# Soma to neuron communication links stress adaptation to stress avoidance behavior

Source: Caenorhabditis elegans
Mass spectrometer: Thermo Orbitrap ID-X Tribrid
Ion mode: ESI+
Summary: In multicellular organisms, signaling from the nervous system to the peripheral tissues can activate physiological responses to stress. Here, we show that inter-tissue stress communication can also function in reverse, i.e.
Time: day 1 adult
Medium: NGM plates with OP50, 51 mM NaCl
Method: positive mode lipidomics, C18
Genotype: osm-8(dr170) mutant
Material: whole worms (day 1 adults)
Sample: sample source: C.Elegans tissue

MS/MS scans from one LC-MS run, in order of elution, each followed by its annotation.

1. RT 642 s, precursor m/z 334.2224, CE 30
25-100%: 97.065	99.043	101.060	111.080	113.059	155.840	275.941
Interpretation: Ion formula C16H32NO6+; adduct and structure open. Confidence 0.92.
Peak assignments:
  97.065: C6H9O+
  99.043: C5H7O2+
  101.060: C5H9O2+
  111.080: C7H11O+
  113.059: C6H9O2+

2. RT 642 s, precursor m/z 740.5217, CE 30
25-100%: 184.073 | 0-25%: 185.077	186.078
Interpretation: C41H75NO8P+; most likely C41H74NO8P as [M+H]+. No structure assigned. Likely class: Glycerophospholipids. Confidence 0.94.
Peak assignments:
  184.073: C5H15NO4P+

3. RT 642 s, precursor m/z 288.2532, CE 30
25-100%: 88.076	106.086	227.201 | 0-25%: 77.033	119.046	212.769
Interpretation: Lauryl diethanolamide, CCCCCCCCCCCC(=O)N(CCO)CCO or a close isomer (C16H33NO3, [M+H]+). Likely class: Fatty Acyls. Confidence 0.97.
Ranked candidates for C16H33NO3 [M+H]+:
  Lauryl diethanolamide, CCCCCCCCCCCC(=O)N(CCO)CCO, p=0.16
  other, p=0.84
Peak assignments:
  88.076: C4H10NO+
  106.086: C4H12NO2+

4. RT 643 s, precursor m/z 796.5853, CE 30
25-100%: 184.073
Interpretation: C45H83NO8P+; most likely C45H82NO8P as [M+H]+. No structure assigned. Likely class: Glycerophospholipids. Confidence 0.99.
Peak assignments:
  184.073: C5H15NO4P+

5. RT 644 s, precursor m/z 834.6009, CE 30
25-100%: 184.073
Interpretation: [M+H]+ of PC 40:6, C48H84NO8P (rule-based lipid annotation).
Peak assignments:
  184.073: C5H15NO4P+

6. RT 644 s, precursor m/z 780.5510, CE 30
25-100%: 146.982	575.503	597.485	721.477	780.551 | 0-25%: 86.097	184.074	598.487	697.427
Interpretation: C42H80NNaO8P+; most likely C42H80NO8P as [M+Na]+. No structure assigned. Likely class: Glycerophospholipids. Confidence 0.98.
Peak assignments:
  86.097: C5H12N+
  146.982: C2H5NaO4P+
  575.503: C37H67O4+
  721.477: C39H71NaO8P+
  780.551: C42H80NNaO8P+ (precursor)

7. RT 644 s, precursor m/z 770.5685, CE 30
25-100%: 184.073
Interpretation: C43H81NO8P+; most likely C43H80NO8P as [M+H]+. No structure assigned. Likely class: Glycerophospholipids. Confidence 0.98.
Peak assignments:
  184.073: C5H15NO4P+

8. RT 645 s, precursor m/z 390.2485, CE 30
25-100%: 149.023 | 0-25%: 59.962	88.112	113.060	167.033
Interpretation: Not annotated.

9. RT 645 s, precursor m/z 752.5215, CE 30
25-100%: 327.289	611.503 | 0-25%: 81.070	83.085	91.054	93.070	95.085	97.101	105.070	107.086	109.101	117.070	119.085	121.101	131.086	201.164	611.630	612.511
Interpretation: phosphatidylethanolamine; PE 37:5; C42H74NO8P; [M+H]+.
Peak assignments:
  81.070: C6H9+
  83.085: C6H11+
  91.054: C7H7+
  93.070: C7H9+
  95.085: C7H11+
  97.101: C7H13+
  105.070: C8H9+
  107.086: C8H11+
  109.101: C8H13+
  117.070: C9H9+
  119.085: C9H11+
  121.101: C9H13+
  131.086: C10H11+
  201.164: C15H21+
  327.289: C20H39O3+
  611.503: C40H67O4+
  612.511: C36H71NO4P+

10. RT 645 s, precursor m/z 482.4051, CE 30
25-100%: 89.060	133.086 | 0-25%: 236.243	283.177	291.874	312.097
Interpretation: C25H56NO7+; most likely C25H52O7 as [M+NH4]+. No structure assigned. Likely class: Organooxygen compounds. Confidence 0.96.
Ranked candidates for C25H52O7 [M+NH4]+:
  CCCCCCCCCCCCCOCCOCCOCCOCCOCCOCCO, p=0.30
  CCCCCCCCCCCC(C)OCCOCCOCCOCCOCCOCCO (in silico), p=0.04
  CC(C)CCCCCCCCCCOCCOCCOCCOCCOCCOCCO, p=0.03
  other, p=0.63

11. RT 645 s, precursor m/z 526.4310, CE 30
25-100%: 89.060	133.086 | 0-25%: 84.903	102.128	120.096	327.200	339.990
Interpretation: Ion formula C27H60NO8+; adduct and structure open. Likely class: Organooxygen compounds. Confidence 0.98.
Peak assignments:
  327.200: C14H31O8+

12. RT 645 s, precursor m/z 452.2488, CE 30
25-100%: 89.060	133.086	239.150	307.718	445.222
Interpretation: Unassigned.

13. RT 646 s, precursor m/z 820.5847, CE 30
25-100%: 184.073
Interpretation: C47H83NO8P+; most likely C47H82NO8P as [M+H]+. No structure assigned. Likely class: Glycerophospholipids. Confidence 0.96.
Peak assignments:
  184.073: C5H15NO4P+

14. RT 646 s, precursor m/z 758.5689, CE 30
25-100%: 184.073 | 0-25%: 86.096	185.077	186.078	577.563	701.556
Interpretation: Fragments are those of a phosphatidylcholine. Mass fits PC 34:2, C42H80NO8P, as [M+H]+.
Peak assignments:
  86.096: C5H12N+
  184.073: C5H15NO4P+

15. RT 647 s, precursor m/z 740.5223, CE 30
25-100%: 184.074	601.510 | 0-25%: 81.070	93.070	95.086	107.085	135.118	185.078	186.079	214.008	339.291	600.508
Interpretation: C41H75NO8P+; most likely C41H74NO8P as [M+H]+. No structure assigned. Likely class: Glycerophospholipids. Confidence 0.96.
Peak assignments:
  81.070: C6H9+
  93.070: C7H9+
  95.086: C7H11+
  107.085: C8H11+
  339.291: C24H37N+•

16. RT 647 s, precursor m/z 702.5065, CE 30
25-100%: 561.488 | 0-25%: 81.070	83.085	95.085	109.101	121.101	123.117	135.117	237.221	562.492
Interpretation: Lipid: PE 33:2 (C38H72NO8P, [M+H]+).
Peak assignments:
  81.070: C6H9+
  83.085: C6H11+
  95.085: C7H11+
  109.101: C8H13+
  121.101: C9H13+
  123.117: C9H15+
  135.117: C10H15+
  237.221: C16H29O+
  561.488: C36H65O4+

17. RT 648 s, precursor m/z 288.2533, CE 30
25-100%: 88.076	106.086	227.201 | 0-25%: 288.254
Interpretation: Lauryl diethanolamide, CCCCCCCCCCCC(=O)N(CCO)CCO or a close isomer (C16H33NO3, [M+H]+). Likely class: Fatty Acyls. Confidence 0.99.
Ranked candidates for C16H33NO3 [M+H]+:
  Lauryl diethanolamide, CCCCCCCCCCCC(=O)N(CCO)CCO, p=0.16
  other, p=0.84
Peak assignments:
  88.076: C4H10NO+
  106.086: C4H12NO2+
  288.254: C16H34NO3+ (precursor)

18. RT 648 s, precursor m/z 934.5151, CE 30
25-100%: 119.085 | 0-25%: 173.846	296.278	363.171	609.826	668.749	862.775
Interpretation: Unknown.

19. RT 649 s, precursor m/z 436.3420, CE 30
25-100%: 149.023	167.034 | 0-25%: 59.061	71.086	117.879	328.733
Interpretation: C26H46NO4+; most likely C26H42O4 as [M+NH4]+. No structure assigned. Likely class: Benzene and substituted derivatives. Confidence 0.93.
Peak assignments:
  71.086: C5H11+
  149.023: C8H5O3+
  167.034: C8H7O4+

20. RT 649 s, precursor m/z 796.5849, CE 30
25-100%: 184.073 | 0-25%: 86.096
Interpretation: Ion formula C45H83NO8P+; adduct and structure open. Likely class: Glycerophospholipids. Confidence 1.00.
Peak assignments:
  86.096: C5H12N+
  184.073: C5H15NO4P+

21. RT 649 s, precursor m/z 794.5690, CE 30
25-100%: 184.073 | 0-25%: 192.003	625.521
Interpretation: Ion formula C45H81NO8P+; adduct and structure open. Likely class: Glycerophospholipids. Confidence 1.00.
Peak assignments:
  184.073: C5H15NO4P+

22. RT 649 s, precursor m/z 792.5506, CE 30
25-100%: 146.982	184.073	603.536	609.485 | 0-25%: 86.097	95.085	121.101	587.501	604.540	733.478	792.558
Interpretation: Ion formula C43H80NNaO8P+; adduct and structure open. Likely class: Glycerophospholipids. Confidence 0.93.
Peak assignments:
  86.097: C5H12N+
  95.085: C7H11+
  121.101: C9H13+
  146.982: C2H5NaO4P+
  603.536: C42H69NO+•
  733.478: C40H71NaO8P+
  792.558: C43H80NNaO8P+ (precursor)

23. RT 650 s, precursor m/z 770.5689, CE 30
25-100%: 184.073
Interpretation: C43H81NO8P+; most likely C43H80NO8P as [M+H]+. No structure assigned. Likely class: Glycerophospholipids. Confidence 0.98.
Peak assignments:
  184.073: C5H15NO4P+

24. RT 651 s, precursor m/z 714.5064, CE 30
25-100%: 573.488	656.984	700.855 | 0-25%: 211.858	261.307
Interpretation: Lipid: PE 34:3 (C39H72NO8P, [M+H]+).
Peak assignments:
  573.488: C37H65O4+

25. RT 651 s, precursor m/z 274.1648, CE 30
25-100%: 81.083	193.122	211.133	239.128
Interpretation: Ion formula C13H24NO5+; adduct and structure open. Confidence 0.97.
Ranked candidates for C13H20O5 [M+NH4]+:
  Hexylaconitic acid A, CCCCCCC(C(=O)O)=C(CC(=O)O)C(C)=O, p=0.09
  CC12CCCC(OC=O)C1(O)CC(C(=O)O)CC2, p=0.04
  other, p=0.87
Peak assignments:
  193.122: C12H17O2+
  211.133: C12H19O3+
  239.128: C13H19O4+

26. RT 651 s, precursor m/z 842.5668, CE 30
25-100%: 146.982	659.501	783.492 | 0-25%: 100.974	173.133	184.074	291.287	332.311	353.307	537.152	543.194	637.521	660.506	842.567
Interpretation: C47H82NNaO8P+; most likely C47H82NO8P as [M+Na]+. No structure assigned. Likely class: Glycerophospholipids. Confidence 0.96.
Peak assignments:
  146.982: C2H5NaO4P+
  173.133: C13H17+
  353.307: C25H39N+•
  637.521: C45H67NO+•
  783.492: C44H73NaO8P+
  842.567: C47H82NNaO8P+ (precursor)

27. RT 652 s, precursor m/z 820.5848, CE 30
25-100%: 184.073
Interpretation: C47H83NO8P+; most likely C47H82NO8P as [M+H]+. No structure assigned. Likely class: Glycerophospholipids. Confidence 0.96.
Peak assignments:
  184.073: C5H15NO4P+

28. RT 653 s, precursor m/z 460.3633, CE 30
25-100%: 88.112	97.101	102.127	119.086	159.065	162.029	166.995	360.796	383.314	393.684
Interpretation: Ion formula C25H50NO6+; adduct and structure open. Confidence 0.96.
Peak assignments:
  97.101: C7H13+
  119.086: C9H11+
  159.065: C7H11O4+
  383.314: C23H43O4+

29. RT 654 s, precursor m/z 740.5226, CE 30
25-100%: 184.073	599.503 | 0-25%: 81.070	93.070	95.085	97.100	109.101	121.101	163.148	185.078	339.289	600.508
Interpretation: Ion formula C41H75NO8P+; adduct and structure open. Likely class: Glycerophospholipids. Confidence 1.00.
Peak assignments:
  81.070: C6H9+
  93.070: C7H9+
  95.085: C7H11+
  97.100: C7H13+
  109.101: C8H13+
  121.101: C9H13+
  163.148: C12H19+
  184.073: C5H15NO4P+
  339.289: C21H39O3+
  599.503: C39H67O4+
